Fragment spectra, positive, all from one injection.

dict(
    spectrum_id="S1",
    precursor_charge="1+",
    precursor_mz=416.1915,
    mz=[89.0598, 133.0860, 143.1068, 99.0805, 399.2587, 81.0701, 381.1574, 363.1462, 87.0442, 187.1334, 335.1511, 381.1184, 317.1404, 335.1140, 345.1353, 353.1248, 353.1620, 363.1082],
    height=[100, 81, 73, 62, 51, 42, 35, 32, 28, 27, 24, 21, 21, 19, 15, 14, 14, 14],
    ann=["C4H9O2+", "C6H13O3+", "C8H15O2+", "C6H11O+", "", "C6H9+", "", "", "C4H7O2+", "C10H19O3+", "", "", "", "", "", "", "", ""]
)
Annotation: C19H30NO9+; most likely C19H26O9 as [M+NH4]+. No structure assigned. Estimated probability 0.91. Retention time: 4.8 min.

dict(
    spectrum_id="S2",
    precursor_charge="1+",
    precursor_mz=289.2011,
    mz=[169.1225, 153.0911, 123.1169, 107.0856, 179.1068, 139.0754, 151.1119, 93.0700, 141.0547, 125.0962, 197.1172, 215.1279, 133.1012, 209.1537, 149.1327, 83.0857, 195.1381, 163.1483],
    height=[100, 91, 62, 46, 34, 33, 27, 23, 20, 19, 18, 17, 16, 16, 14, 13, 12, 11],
    ann=["C10H17O2+", "C9H13O2+", "C9H15+", "C8H11+", "", "C8H11O2+", "C10H15O+", "C7H9+", "C7H9O3+", "C8H13O+", "", "C11H19O4+ loss of C4H10O", "C10H13+", "C13H21O2+ loss of C2H8O3", "C11H17+", "C6H11+", "C12H19O2+ loss of C3H10O3", "C12H19+"]
)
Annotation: C15H29O5+; most likely C15H28O5 as [M+H]+. No structure assigned. Estimated probability 0.92. Retention time: 4.9 min.

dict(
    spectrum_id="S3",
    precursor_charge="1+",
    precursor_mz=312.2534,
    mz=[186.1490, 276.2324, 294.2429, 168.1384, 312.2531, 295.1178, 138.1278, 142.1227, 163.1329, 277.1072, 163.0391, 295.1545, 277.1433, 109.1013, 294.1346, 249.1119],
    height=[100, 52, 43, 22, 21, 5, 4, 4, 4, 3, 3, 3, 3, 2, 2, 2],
    ann=["C10H20NO2+", "C18H30NO+ loss of 2 H2O", "C18H32NO2+ loss of H2O", "C10H18NO+", "precursor", "", "C9H16N+", "C8H16NO+", "", "", "", "", "", "", "", ""]
)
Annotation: C18H34NO3+; most likely C18H33NO3 as [M+H]+. No structure assigned. Estimated probability 0.87. Retention time: 4.9 min.

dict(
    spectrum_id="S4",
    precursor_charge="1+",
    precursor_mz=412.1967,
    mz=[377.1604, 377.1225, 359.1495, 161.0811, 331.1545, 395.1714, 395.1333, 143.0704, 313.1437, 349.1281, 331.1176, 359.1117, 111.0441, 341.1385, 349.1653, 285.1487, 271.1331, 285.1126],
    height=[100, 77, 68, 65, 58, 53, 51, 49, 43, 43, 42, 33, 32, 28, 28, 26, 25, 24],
    ann=["C20H25O7+ loss of H2O + NH3", "", "C20H23O6+ loss of 2 H2O + NH3", "C7H13O4+", "C19H23O5+ loss of CH7NO3", "C20H27O8+ loss of NH3", "", "C7H11O3+", "C19H21O4+ loss of CH9NO4", "C18H21O7+ loss of C2H9NO", "C18H19O6+ loss of C2H11NO2", "", "C6H7O2+", "C20H21O5+ loss of H9NO3", "C19H25O6+ loss of CH5NO2", "C18H21O3+", "C17H19O3+", "C17H17O4+"]
)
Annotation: C20H30NO8+; most likely C20H26O8 as [M+NH4]+. No structure assigned. Estimated probability 0.94. Retention time: 4.9 min.

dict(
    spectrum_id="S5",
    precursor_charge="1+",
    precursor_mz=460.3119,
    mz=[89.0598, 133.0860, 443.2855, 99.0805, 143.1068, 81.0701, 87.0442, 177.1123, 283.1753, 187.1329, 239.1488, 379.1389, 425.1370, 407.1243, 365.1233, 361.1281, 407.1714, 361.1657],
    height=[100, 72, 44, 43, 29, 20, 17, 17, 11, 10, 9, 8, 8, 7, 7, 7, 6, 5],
    ann=["C4H9O2+", "C6H13O3+", "C20H43O10+ loss of NH3", "C6H11O+", "C8H15O2+", "C6H9+", "C4H7O2+", "C8H17O4+", "C12H27O7+", "C10H19O3+", "C10H23O6+", "", "", "", "", "", "", ""]
)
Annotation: C20H46NO10+; most likely C20H42O10 as [M+NH4]+. No structure assigned. Estimated probability 0.99. Retention time: 4.9 min.

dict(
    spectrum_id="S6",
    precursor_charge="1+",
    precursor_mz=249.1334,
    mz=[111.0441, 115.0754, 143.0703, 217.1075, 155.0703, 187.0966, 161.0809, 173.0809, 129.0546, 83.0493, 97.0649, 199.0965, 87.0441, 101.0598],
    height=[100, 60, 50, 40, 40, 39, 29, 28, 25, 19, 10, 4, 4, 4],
    ann=["C6H7O2+", "C6H11O2+", "C7H11O3+", "C10H17O5+ loss of CH4O", "C8H11O3+ loss of C3H10O3", "C9H15O4+ loss of C2H6O2", "C7H13O4+ loss of C4H8O2", "C8H13O4+ loss of C3H8O2", "", "C5H7O+", "C6H9O+", "C10H15O4+ loss of CH6O2", "C4H7O2+", ""]
)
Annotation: C11H21O6+; most likely C11H20O6 as [M+H]+. No structure assigned. Estimated probability 0.99. Retention time: 4.9 min.
Chance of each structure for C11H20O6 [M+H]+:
6-O-[2-(2-hydroxyethoxy)ethyl] 1-O-methyl hexanedioate, COC(=O)CCCCC(=O)OCCOCCO (in silico) (13%)
O=C(O)CCCCCC(=O)OCCOCCO (in silico) (4%)
none of these (83%)

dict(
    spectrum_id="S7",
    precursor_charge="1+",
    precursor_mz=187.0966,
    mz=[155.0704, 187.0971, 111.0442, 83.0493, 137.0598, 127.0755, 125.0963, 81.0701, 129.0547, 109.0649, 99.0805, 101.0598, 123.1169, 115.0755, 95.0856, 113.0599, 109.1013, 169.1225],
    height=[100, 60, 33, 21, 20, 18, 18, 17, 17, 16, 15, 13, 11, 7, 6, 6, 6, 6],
    ann=["C8H11O3+ loss of CH4O", "precursor", "C6H7O2+ loss of C3H8O2", "C5H7O+", "C8H9O2+ loss of CH6O2", "C7H11O2+ loss of C2H4O2", "C8H13O+ loss of CH2O3", "C6H9+", "", "C7H9O+ loss of C2H6O3", "C6H11O+ loss of C3H4O3", "C5H9O2+ loss of C4H6O2", "", "C6H11O2+ loss of C3H4O2", "C7H11+ loss of C2H4O4", "C6H9O2+ loss of C3H6O2", "C8H13+ loss of CH2O4", ""]
)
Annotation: The ion is C9H15O4+. Estimated probability 1.00. Retention time: 4.9 min.

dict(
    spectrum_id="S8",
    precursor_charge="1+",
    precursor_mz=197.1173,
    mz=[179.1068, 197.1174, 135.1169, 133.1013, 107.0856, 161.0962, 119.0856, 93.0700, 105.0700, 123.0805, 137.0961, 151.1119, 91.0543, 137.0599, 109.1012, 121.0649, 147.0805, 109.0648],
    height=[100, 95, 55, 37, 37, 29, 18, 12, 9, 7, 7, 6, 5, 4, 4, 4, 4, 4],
    ann=["C11H15O2+ loss of H2O", "precursor", "C10H15+ loss of CH2O3", "C10H13+ loss of CH2O2 + H2O", "C8H11+ loss of C3H6O3", "C11H13O+ loss of 2 H2O", "C9H11+ loss of C2H6O3", "C7H9+", "C8H9+ loss of C3H8O3", "C8H11O+ loss of C3H6O2", "C9H13O+ loss of C2H4O2", "C10H15O+ loss of CH2O2", "C7H7+", "C8H9O2+ loss of C3H8O", "C8H13+ loss of C3H4O3", "C8H9O+ loss of C3H8O2", "", "C7H9O+ loss of C4H8O2"]
)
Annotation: C11H16O3, seen as [M+H]+. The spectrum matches Loliolide, CC1(C)CC(O)CC2(C)OC(=O)C=C12 (MSI level 2). Regioisomers cannot be ruled out by MS2. Compound class: Organoheterocyclic compounds > Benzofurans. Retention time: 5.0 min.

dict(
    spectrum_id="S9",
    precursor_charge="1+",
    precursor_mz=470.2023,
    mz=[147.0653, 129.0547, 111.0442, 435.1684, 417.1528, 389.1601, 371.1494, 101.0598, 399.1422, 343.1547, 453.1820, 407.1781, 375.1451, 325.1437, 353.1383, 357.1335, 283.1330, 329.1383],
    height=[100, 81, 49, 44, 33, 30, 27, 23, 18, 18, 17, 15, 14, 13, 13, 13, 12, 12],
    ann=["", "", "C6H7O2+", "", "", "C21H25O7+ loss of CH7NO3", "C21H23O6+ loss of CH9NO4", "C5H9O2+", "", "C20H23O5+", "", "C17H29NO10+•", "C20H23O7+ loss of C2H9NO3", "C20H21O4+", "C21H21O5+", "C20H21O6+", "", "C19H21O5+"]
)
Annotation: C22H32NO10+; most likely C22H28O10 as [M+NH4]+. No structure assigned. Estimated probability 0.94. Retention time: 5.0 min.

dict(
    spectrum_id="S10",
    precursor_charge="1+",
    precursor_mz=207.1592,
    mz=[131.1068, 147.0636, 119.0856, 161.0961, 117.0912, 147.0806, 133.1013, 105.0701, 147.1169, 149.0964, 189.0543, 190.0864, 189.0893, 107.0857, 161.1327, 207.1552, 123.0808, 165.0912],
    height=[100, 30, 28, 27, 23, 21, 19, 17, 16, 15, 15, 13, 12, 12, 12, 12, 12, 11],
    ann=["C7H15O2+ loss of C3H8O2", "", "C9H11+ loss of CH12O4", "", "C6H13O2+ loss of C4H10O2", "", "", "C8H9+", "", "", "", "", "", "C8H11+", "", "", "C8H11O+ loss of C2H12O3", ""]
)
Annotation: C10H23O4+; most likely C10H22O4 as [M+H]+. No structure assigned. Class: Organooxygen compounds. Estimated probability 0.98. Retention time: 5.0 min.

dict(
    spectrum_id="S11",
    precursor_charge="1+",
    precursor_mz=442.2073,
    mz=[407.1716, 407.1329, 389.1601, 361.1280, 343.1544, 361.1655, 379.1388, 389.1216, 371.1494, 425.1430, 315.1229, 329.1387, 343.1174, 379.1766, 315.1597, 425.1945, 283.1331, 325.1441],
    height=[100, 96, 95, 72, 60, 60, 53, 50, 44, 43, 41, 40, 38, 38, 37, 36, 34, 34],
    ann=["C21H27O8+ loss of H2O + NH3", "", "C21H25O7+ loss of 2 H2O + NH3", "C19H21O7+ loss of C2H11NO2", "C20H23O5+ loss of CH9NO4", "C20H25O6+ loss of CH7NO3", "C19H23O8+ loss of C2H9NO", "", "C21H23O6+ loss of H9NO3", "", "C18H19O5+", "C19H21O5+", "C19H19O6+ loss of C2H13NO3", "C20H27O7+ loss of CH5NO2", "C19H23O4+", "", "C18H19O3+", "C20H21O4+"]
)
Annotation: C21H32NO9+; most likely C21H28O9 as [M+NH4]+. No structure assigned. Estimated probability 0.91. Retention time: 5.1 min.

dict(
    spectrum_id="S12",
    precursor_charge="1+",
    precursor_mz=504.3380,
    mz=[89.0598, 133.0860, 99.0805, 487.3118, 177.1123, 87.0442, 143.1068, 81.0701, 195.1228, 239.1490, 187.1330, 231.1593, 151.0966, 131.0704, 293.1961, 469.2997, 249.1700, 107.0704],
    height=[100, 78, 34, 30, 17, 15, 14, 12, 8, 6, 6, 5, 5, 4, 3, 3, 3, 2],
    ann=["C4H9O2+", "C6H13O3+", "C6H11O+", "C22H47O11+ loss of NH3", "C8H17O4+", "C4H7O2+", "C8H15O2+", "C6H9+", "C8H19O5+", "C10H23O6+", "C10H19O3+", "C12H23O4+", "C6H15O4+", "C6H11O3+", "", "", "", ""]
)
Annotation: C22H50NO11+; most likely C22H46O11 as [M+NH4]+. No structure assigned. Class: Organooxygen compounds. Estimated probability 1.00. Retention time: 5.1 min.

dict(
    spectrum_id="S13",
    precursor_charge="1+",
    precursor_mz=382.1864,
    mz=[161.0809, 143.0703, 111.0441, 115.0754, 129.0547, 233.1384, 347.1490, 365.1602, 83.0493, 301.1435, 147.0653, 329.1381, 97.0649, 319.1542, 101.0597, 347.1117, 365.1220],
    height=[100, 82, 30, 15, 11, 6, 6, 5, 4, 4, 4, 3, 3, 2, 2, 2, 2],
    ann=["C7H13O4+", "C7H11O3+", "C6H7O2+", "C6H11O2+", "", "C11H21O5+", "C19H23O6+ loss of H2O + NH3", "C19H25O7+ loss of NH3", "", "", "", "", "", "", "", "", ""]
)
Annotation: C19H28NO7+; most likely C19H24O7 as [M+NH4]+. No structure assigned. Estimated probability 0.95. Retention time: 5.2 min.

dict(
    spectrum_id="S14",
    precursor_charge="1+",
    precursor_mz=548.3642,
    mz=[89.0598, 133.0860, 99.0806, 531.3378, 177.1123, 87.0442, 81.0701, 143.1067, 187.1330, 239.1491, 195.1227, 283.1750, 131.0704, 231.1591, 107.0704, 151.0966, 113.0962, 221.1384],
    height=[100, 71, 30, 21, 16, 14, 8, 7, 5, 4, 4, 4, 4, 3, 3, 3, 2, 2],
    ann=["C4H9O2+", "C6H13O3+", "C6H11O+", "C24H51O12+ loss of NH3", "C8H17O4+", "C4H7O2+", "C6H9+", "C8H15O2+", "C10H19O3+", "C10H23O6+", "C8H19O5+", "", "", "", "", "", "", ""]
)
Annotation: C24H54NO12+; most likely C24H50O12 as [M+NH4]+. No structure assigned. Class: Organooxygen compounds. Estimated probability 0.99. Retention time: 5.3 min.

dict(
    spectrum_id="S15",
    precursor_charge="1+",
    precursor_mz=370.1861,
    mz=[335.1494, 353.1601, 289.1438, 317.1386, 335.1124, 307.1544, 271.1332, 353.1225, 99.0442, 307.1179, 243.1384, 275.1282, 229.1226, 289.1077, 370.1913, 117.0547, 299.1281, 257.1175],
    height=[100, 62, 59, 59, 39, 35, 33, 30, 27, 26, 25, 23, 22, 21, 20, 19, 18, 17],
    ann=["C18H23O6+ loss of H2O + NH3", "C18H25O7+ loss of NH3", "C17H21O4+ loss of CH7NO3", "C18H21O5+ loss of 2 H2O + NH3", "", "C17H23O5+ loss of CH5NO2", "C17H19O3+ loss of CH9NO4", "", "C5H7O2+", "C16H19O6+ loss of C2H9NO", "C16H19O2+", "C16H19O4+ loss of C2H9NO3", "C15H17O2+", "C16H17O5+ loss of C2H11NO2", "", "C5H9O3+", "C18H19O4+ loss of H9NO3", "C16H17O3+"]
)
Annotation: C18H28NO7+; most likely C18H24O7 as [M+NH4]+. No structure assigned. Estimated probability 0.98. Retention time: 5.3 min.

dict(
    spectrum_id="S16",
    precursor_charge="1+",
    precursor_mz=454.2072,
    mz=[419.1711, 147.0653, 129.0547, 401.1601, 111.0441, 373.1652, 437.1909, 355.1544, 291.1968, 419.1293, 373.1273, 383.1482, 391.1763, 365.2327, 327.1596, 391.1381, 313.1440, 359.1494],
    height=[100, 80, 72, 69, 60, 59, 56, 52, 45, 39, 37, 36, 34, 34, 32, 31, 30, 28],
    ann=["C22H27O8+ loss of H2O + NH3", "", "", "C22H25O7+ loss of 2 H2O + NH3", "C6H7O2+", "C21H25O6+ loss of CH7NO3", "", "C21H23O5+ loss of CH9NO4", "", "", "C20H21O7+ loss of C2H11NO2", "C22H23O6+ loss of H9NO3", "C21H27O7+ loss of CH5NO2", "", "C20H23O4+", "C20H23O8+ loss of C2H9NO", "C19H21O4+", "C20H23O6+ loss of C2H9NO3"]
)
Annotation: C22H32NO9+; most likely C22H28O9 as [M+NH4]+. No structure assigned. Estimated probability 0.94. Retention time: 5.3 min.

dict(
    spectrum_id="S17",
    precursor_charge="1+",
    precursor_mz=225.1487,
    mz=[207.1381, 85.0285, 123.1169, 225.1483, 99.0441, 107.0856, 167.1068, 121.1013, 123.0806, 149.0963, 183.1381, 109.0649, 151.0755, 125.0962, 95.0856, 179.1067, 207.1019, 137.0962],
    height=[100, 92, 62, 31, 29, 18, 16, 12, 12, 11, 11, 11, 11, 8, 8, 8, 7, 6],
    ann=["C13H19O2+ loss of H2O", "C4H5O2+", "C9H15+", "precursor", "C5H7O2+", "C8H11+", "C10H15O2+ loss of C3H6O", "C9H13+", "C8H11O+", "C10H13O+ loss of C3H8O2", "C11H19O2+ loss of C2H2O", "C7H9O+", "C9H11O2+ loss of C4H10O", "C8H13O+", "C7H11+", "C11H15O2+ loss of C2H6O", "", "C9H13O+ loss of C4H8O2"]
)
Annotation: The ion is C13H21O3+. Estimated probability 1.00. Retention time: 5.3 min.

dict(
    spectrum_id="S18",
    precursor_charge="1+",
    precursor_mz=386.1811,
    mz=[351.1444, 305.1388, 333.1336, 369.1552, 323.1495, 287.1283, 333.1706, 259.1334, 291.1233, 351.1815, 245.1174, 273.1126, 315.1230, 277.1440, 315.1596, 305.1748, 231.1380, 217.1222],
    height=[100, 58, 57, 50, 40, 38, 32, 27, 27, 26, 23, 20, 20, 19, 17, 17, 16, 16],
    ann=["C18H23O7+ loss of H2O + NH3", "C17H21O5+ loss of CH7NO3", "C18H21O6+ loss of 2 H2O + NH3", "C18H25O8+ loss of NH3", "C17H23O6+ loss of CH5NO2", "C17H19O4+ loss of CH9NO4", "", "C16H19O3+", "C16H19O5+ loss of C2H9NO3", "", "C15H17O3+", "C16H17O4+", "C18H19O5+ loss of H9NO3", "C16H21O4+", "", "", "C15H19O2+", "C14H17O2+"]
)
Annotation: C18H28NO8+; most likely C18H24O8 as [M+NH4]+. No structure assigned. Estimated probability 0.99. Retention time: 5.4 min.

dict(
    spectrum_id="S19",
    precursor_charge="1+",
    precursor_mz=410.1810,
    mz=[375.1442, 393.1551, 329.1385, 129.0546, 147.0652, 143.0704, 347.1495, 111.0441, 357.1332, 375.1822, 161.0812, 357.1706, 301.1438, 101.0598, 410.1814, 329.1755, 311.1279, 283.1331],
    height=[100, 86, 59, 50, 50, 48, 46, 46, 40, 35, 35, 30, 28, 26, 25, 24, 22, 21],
    ann=["C20H23O7+ loss of H2O + NH3", "C20H25O8+ loss of NH3", "C19H21O5+ loss of CH7NO3", "", "", "C7H11O3+", "C19H23O6+ loss of CH5NO2", "C6H7O2+", "C20H21O6+ loss of 2 H2O + NH3", "", "C7H13O4+", "", "C18H21O4+", "C5H9O2+", "precursor", "", "C19H19O4+ loss of CH9NO4", "C18H19O3+"]
)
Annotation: The ion is C20H28NO8+. Estimated probability 1.00. Retention time: 5.4 min.

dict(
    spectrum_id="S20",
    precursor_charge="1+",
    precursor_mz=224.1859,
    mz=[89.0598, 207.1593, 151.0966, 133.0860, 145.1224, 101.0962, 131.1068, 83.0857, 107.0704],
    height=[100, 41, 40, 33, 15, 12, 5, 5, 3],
    ann=["C4H9O2+ (*CCOCCO)", "C10H23O4+ loss of NH3", "C6H15O4+ (*OCCOCCOCCO)", "", "C8H17O2+ (*CCOCCOCCCC)", "C6H13O+ (*CCOCCCC)", "C7H15O2+ (*COCCOCCCC)", "C6H11+", ""]
)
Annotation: C10H22O4, seen as [M+NH4]+; assigned to Triethylene glycol monobutyl ether, CCCCOCCOCCOCCO. Class: Organooxygen compounds. Estimated probability 0.96. Retention time: 5.4 min.
Chance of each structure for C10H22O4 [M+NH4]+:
Triethylene glycol monobutyl ether, CCCCOCCOCCOCCO (96%)
none of these (4%)

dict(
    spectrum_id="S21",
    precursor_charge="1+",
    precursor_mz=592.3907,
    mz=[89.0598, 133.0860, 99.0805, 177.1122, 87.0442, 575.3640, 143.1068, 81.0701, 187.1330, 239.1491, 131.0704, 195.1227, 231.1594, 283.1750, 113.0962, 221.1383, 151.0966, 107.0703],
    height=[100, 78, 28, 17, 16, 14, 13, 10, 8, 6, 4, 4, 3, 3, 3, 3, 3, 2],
    ann=["C4H9O2+", "C6H13O3+", "", "C8H17O4+", "C4H7O2+", "C26H55O13+ loss of NH3", "", "", "", "", "C6H11O3+", "", "", "", "", "C10H21O5+", "", ""]
)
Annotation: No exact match. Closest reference: dodecaethylene glycol, OCCOCCOCCOCCOCCOCCOCCOCCOCCOCCOCCOCCO ([M+NH4]+ 564.3590), shifted by +28.0313 (+C2H4). 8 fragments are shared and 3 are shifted. Formula C26H54O13, [M+NH4]+. The scaffold is a hypothesis. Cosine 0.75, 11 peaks. Retention time: 5.5 min.

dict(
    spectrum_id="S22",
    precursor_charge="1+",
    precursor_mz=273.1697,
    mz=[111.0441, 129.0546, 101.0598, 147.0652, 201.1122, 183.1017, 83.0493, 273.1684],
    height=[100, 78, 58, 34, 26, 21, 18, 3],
    ann=["C6H7O2+", "", "C5H9O2+", "", "C10H17O4+ loss of C4H8O", "C10H15O3+ loss of C4H10O2", "C5H7O+", "precursor"]
)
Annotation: The ion is C14H25O5+. Estimated probability 0.98. Retention time: 5.5 min.

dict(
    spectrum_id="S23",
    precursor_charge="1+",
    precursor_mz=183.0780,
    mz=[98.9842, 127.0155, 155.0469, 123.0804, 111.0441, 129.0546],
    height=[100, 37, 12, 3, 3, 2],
    ann=["H4O4P+ loss of C6H12", "C2H8O4P+ loss of C4H8", "C4H12O4P+ loss of C2H4", "", "", ""]
)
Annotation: C6H15O4P, seen as [M+H]+; assigned to Triethyl phosphate, CCOP(=O)(OCC)OCC. Class: Organic phosphoric acids and derivatives. Estimated probability 0.98. Retention time: 5.5 min.
Chance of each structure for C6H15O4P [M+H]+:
Triethyl phosphate, CCOP(=O)(OCC)OCC (98%)
none of these (2%)

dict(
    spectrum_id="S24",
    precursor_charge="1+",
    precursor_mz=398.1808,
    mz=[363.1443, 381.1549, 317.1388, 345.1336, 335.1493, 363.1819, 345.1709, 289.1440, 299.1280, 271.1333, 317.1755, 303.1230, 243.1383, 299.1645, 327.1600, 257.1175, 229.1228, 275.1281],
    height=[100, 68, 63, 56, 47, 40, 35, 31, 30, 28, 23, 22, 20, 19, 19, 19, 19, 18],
    ann=["C19H23O7+ loss of H2O + NH3", "C19H25O8+ loss of NH3", "C18H21O5+ loss of CH7NO3", "C19H21O6+ loss of 2 H2O + NH3", "C18H23O6+ loss of CH5NO2", "", "", "C17H21O4+", "C18H19O4+ loss of CH9NO4", "C17H19O3+", "", "C17H19O5+ loss of C2H9NO3", "C16H19O2+", "", "", "C16H17O3+", "C15H17O2+", "C16H19O4+"]
)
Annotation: C19H28NO8+; most likely C19H24O8 as [M+NH4]+. No structure assigned. Estimated probability 0.98. Retention time: 5.5 min.

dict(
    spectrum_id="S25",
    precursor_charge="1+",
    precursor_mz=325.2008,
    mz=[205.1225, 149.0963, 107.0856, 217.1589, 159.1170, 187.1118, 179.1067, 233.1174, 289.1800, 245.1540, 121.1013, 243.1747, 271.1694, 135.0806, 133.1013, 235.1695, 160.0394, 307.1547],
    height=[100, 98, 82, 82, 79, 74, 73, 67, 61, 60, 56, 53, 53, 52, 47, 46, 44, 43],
    ann=["C13H17O2+", "C10H13O+", "C8H11+", "C15H21O+", "C12H15+", "", "C11H15O2+", "", "C18H25O3+ loss of 2 H2O", "C16H21O2+ loss of C2H8O3", "C9H13+", "C17H23O+ loss of CH6O4", "C18H23O2+ loss of 3 H2O", "C9H11O+", "C10H13+", "C15H23O2+ loss of C3H6O3", "", ""]
)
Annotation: The ion is C18H29O5+. Estimated probability 1.00. Retention time: 5.5 min.

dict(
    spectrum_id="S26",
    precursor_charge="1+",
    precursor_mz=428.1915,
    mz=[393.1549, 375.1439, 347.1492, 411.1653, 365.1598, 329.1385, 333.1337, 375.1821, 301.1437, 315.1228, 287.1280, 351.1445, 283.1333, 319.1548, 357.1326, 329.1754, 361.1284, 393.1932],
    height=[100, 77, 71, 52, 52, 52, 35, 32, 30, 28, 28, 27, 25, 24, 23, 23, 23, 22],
    ann=["C20H25O8+ loss of H2O + NH3", "C20H23O7+ loss of 2 H2O + NH3", "C19H23O6+ loss of CH7NO3", "C20H27O9+ loss of NH3", "C19H25O7+ loss of CH5NO2", "C19H21O5+ loss of CH9NO4", "C18H21O6+ loss of C2H9NO3", "", "C18H21O4+", "C18H19O5+", "C17H19O4+", "C18H23O7+ loss of C2H7NO2", "C18H19O3+", "C18H23O5+", "C20H21O6+ loss of H9NO3", "", "C19H21O7+ loss of CH9NO2", ""]
)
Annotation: C20H30NO9+; most likely C20H26O9 as [M+NH4]+. No structure assigned. Estimated probability 0.99. Retention time: 5.5 min.

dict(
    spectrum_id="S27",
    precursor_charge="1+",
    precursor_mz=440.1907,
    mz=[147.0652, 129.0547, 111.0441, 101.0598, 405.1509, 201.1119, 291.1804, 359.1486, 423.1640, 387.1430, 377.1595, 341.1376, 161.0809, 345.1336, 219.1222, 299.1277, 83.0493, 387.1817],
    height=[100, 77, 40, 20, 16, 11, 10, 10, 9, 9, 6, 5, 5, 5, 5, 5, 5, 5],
    ann=["", "", "C6H7O2+", "C5H9O2+", "", "C10H17O4+", "", "C20H23O6+ loss of CH7NO3", "C21H27O9+ loss of NH3", "C21H23O7+ loss of 2 H2O + NH3", "C20H25O7+ loss of CH5NO2", "C20H21O5+ loss of CH9NO4", "C7H13O4+", "C19H21O6+ loss of C2H9NO3", "C10H19O5+", "C18H19O4+", "C5H7O+", ""]
)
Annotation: C21H30NO9+; most likely C21H26O9 as [M+NH4]+. No structure assigned. Estimated probability 0.96. Retention time: 5.6 min.

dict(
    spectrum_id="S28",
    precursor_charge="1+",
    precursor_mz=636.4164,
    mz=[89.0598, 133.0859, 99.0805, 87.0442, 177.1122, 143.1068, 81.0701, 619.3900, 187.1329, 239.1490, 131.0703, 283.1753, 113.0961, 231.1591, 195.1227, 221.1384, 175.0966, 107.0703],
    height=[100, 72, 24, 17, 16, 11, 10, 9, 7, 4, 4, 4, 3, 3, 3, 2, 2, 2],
    ann=["C4H9O2+", "C6H13O3+", "C6H11O+", "C4H7O2+", "C8H17O4+", "C8H15O2+", "C6H9+", "C28H59O14+ loss of NH3", "C10H19O3+", "C10H23O6+", "C6H11O3+", "", "", "", "", "", "", ""]
)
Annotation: C28H62NO14+; most likely C28H58O14 as [M+NH4]+. No structure assigned. Estimated probability 0.99. Retention time: 5.6 min.

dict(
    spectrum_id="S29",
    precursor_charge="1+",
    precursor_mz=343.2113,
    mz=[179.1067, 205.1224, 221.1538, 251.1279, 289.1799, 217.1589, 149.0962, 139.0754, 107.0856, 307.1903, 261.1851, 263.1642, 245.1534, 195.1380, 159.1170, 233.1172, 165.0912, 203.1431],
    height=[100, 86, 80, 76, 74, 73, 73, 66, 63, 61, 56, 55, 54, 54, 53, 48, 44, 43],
    ann=["C11H15O2+", "", "C14H21O2+", "", "C18H25O3+ loss of 3 H2O", "C15H21O+", "C10H13O+", "C8H11O2+", "C8H11+", "C18H27O4+ loss of 2 H2O", "C17H25O2+ loss of CH6O4", "C16H23O3+ loss of C2H8O3", "C16H21O2+ loss of C2H10O4", "C12H19O2+", "C12H15+", "", "C10H13O2+", ""]
)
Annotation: C18H31O6+; most likely C18H30O6 as [M+H]+. No structure assigned. Estimated probability 0.91. Retention time: 5.6 min.

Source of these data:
Source given for the study: environmental samples
Acquired on: Q Exactive
Study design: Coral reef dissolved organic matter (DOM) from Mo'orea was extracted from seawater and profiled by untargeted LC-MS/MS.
Sample metadata: setting: coral reef, Mo'orea; material: seawater DOM (PPL extract); method: Q Exactive LC-MS/MS, PPL extract
Data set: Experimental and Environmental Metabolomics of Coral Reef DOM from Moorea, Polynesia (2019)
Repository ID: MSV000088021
